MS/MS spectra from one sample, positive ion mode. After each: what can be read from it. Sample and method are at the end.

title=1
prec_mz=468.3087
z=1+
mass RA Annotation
86.0966 18 C5H12N+
104.1071 86 C5H14NO+
125.0000 7 C2H6O4P+
184.0735 100 C5H15NO4P+
285.2426 3
450.2985 9 C22H45NO6P+ (loss of H2O)
468.3091 20 precursor
Assignment: lysophosphatidylcholine; LPC 14:0; C22H46NO7P; [M+H]+. Elutes at 9.5 min.

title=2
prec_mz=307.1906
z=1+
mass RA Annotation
107.0856 28 C8H11+
119.0857 27 C9H11+
133.1013 32 C10H13+
145.1013 26 C11H13+
159.1170 38 C12H15+
173.0964 30 C12H13O+
173.1326 58 C13H17+
187.1119 44 C13H15O+
201.1277 56 C14H17O+
205.1223 25 C13H17O2+
215.1069 28
215.1430 27 C15H19O+ (loss of C3H8O3)
219.1382 46 C14H19O2+ (loss of C4H8O2)
229.1589 62 C16H21O+ (loss of C2H6O3)
247.0655 39
247.1695 25 C16H23O2+ (loss of C2H4O2)
257.1540 53 C17H21O2+ (loss of CH6O2)
261.1852 56 C17H25O2+ (loss of CH2O2)
275.0605 61
275.1643 30 C17H23O3+ (loss of CH4O)
289.1800 75 C18H25O3+ (loss of H2O)
307.1907 100 precursor
Assignment: Composition C18H27O4+; not identified further. Elutes at 9.5 min.

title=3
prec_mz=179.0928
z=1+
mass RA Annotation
95.0605 23 C5H7N2+ (loss of C3H4N2O)
96.0557 2
97.0398 14 C4H5N2O+ (loss of C4H6N2)
110.0714 3
120.0556 4
137.0823 100 C6H9N4+ (loss of C2H2O)
138.0661 3
161.0827 2
179.0932 19 precursor
Assignment: Composition C8H11N4O+; not identified further. Elutes at 12.9 min.

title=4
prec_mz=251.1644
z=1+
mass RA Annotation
83.0494 3
91.0543 4
93.0700 4 C7H9+
95.0857 5 C7H11+
107.0856 10 C8H11+
117.0699 3
119.0858 3
121.1013 13 C9H13+
123.0805 4 C8H11O+
131.0856 6 C10H11+
133.1012 4
135.0806 14 C9H11O+
135.1169 6 C10H15+
145.1013 4 C11H13+
149.0963 13 C10H13O+
159.1171 4
163.1483 18 C12H19+ (loss of C3H4O3)
173.1327 15 C13H17+ (loss of C2H6O3)
191.1432 66 C13H19O+ (loss of C2H4O2)
201.1277 4 C14H17O+ (loss of CH6O2)
219.1383 100 C14H19O2+ (loss of CH4O)
251.1645 16 precursor
Assignment: Likely formula C15H22O3 ([M+H]+, ion C15H23O3+). Elutes at 9.9 min.

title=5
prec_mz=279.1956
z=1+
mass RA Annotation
81.0701 23 C6H9+
91.0544 30 C7H7+
93.0700 23 C7H9+
95.0856 24 C7H11+
97.0651 16 C6H9O+
105.0701 17 C8H9+
107.0856 19 C8H11+
119.0857 18 C9H11+
121.1013 18 C9H13+
123.0805 21 C8H11O+
131.0858 35 C10H11+
145.1013 29 C11H13+
149.0237 23
159.1170 24 C12H15+
173.1327 30 C13H17+
197.1328 28 C15H17+ (loss of C2H10O3)
201.1639 26 C15H21+ (loss of C2H6O3)
215.1438 19 C15H19O+ (loss of C2H8O2)
219.1745 50 C15H23O+ (loss of C2H4O2)
238.1887 45
247.1695 100 C16H23O2+ (loss of CH4O)
279.1968 20 precursor
Assignment: Composition C17H27O3+; not identified further. Elutes at 10.4 min.

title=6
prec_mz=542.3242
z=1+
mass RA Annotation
86.0966 21 C5H12N+
104.1071 84 C5H14NO+
125.0000 9 C2H6O4P+
184.0735 100 C5H15NO4P+
524.3142 6 C28H47NO6P+ (loss of H2O)
542.3245 12 precursor
Assignment: LPC 20:5, C28H48NO7P, [M+H]+; lysophosphatidylcholine by its class-specific fragments. Elutes at 9.6 min.

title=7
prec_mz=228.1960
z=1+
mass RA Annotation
81.0700 41 C6H9+
83.0856 32 C6H11+
93.0699 13 C7H9+
95.0855 100 C7H11+
97.0648 9 C6H9O+
97.1011 27 C7H13+
105.0698 8 C8H9+
107.0855 8 C8H11+
109.1011 66 C8H13+
111.0803 10 C7H11O+
119.0854 20 C9H11+
123.1167 8 C9H15+
133.1010 24 C10H13+ (loss of C3H13NO2)
135.1167 7 C10H15+ (loss of C3H11NO2)
137.0960 9
147.1167 13 C11H15+ (loss of C2H11NO2)
149.1324 7 C11H17+ (loss of C2H9NO2)
151.1480 11 C11H19+ (loss of C2H7NO2)
175.1480 68 C13H19+ (loss of 2 H2O + NH3)
193.1585 28 C13H21O+ (loss of H2O + NH3)
211.1693 9 C13H23O2+ (loss of NH3)
228.1957 11 precursor
Assignment: Composition C13H26NO2+; not identified further. Class: Fatty Acyls. Elutes at 9.2 min.

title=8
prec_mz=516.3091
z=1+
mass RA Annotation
86.0966 22 C5H12N+
104.1070 92 C5H14NO+
124.9999 9 C2H6O4P+
184.0734 100 C5H15NO4P+
498.2981 6 C26H45NO6P+ (loss of H2O)
516.3087 12 precursor
Assignment: LPC 18:4, C26H46NO7P, [M+H]+; lysophosphatidylcholine by its class-specific fragments. Elutes at 9.3 min.

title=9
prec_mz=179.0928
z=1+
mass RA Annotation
95.0605 24 C5H7N2+ (loss of C3H4N2O)
96.0555 2
97.0398 15 C4H5N2O+ (loss of C4H6N2)
110.0716 3
120.0559 4 C6H6N3+ (loss of C2H5NO)
137.0824 100 C6H9N4+ (loss of C2H2O)
138.0662 2
179.0933 19 precursor
Assignment: Composition C8H11N4O+; not identified further. Elutes at 12.4 min.

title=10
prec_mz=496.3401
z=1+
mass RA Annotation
86.0965 19 C5H12N+
104.1070 91 C5H14NO+
124.9998 8 C2H6O4P+
184.0733 100 C5H15NO4P+
313.2736 2
478.3294 7 C24H49NO6P+ (loss of H2O)
496.3399 15 precursor
Assignment: [M+H]+ of LPC 16:0, C24H50NO7P (rule-based lipid annotation). The spectrum gives chain length, not branching or attachment site. Elutes at 10.0 min.

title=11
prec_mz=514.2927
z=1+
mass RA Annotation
86.0966 12 C5H12N+
104.1072 2
124.9999 6 C2H6O4P+
171.1381 10 C10H19O2+
184.0735 100 C5H15NO4P+
Assignment: lysophosphatidylcholine; LPC 18:5; C26H44NO7P; [M+H]+. Double-bond position and branching are not determined. Elutes at 9.1 min.

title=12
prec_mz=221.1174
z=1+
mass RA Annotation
81.0700 5 C6H9+
95.0853 5 C7H11+
105.0697 7 C8H9+
107.0855 4 C8H11+
109.1011 4 C8H13+
119.0854 8 C9H11+
123.0802 3
133.1008 7 C10H13+ (loss of C3H4O3)
137.0600 14 C8H9O2+ (loss of C5H8O)
143.0853 3
147.0803 7 C10H11O+ (loss of C3H6O2)
147.1169 13 C11H15+ (loss of C2H2O3)
151.0749 5 C9H11O2+ (loss of C4H6O)
161.0963 64 C11H13O+ (loss of C2H4O2)
161.1326 10
165.0549 100 C9H9O3+ (loss of C4H8)
175.1119 17 C12H15O+ (loss of CH2O2)
179.1069 81 C11H15O2+ (loss of C2H2O)
189.1281 5
193.1221 5 C12H17O2+ (loss of CO)
203.1062 18 C13H15O2+ (loss of H2O)
221.1170 93 precursor
Assignment: Composition C13H17O3+; not identified further. Elutes at 10.3 min.

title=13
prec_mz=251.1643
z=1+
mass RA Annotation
119.0855 3
131.0855 9 C10H11+
145.1011 11 C11H13+
173.1324 52 C13H17+ (loss of C2H6O3)
191.1429 10 C13H19O+ (loss of C2H4O2)
219.1379 100 C14H19O2+ (loss of CH4O)
251.1641 4 precursor
Assignment: Composition C15H23O3+; not identified further. Elutes at 9.5 min.

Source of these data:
Source given for the study: Ocean Environmental Samples
MS platform: Q Exactive
Study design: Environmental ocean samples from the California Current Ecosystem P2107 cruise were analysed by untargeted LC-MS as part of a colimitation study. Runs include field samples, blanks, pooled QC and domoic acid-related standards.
Method: Q Exactive
Title: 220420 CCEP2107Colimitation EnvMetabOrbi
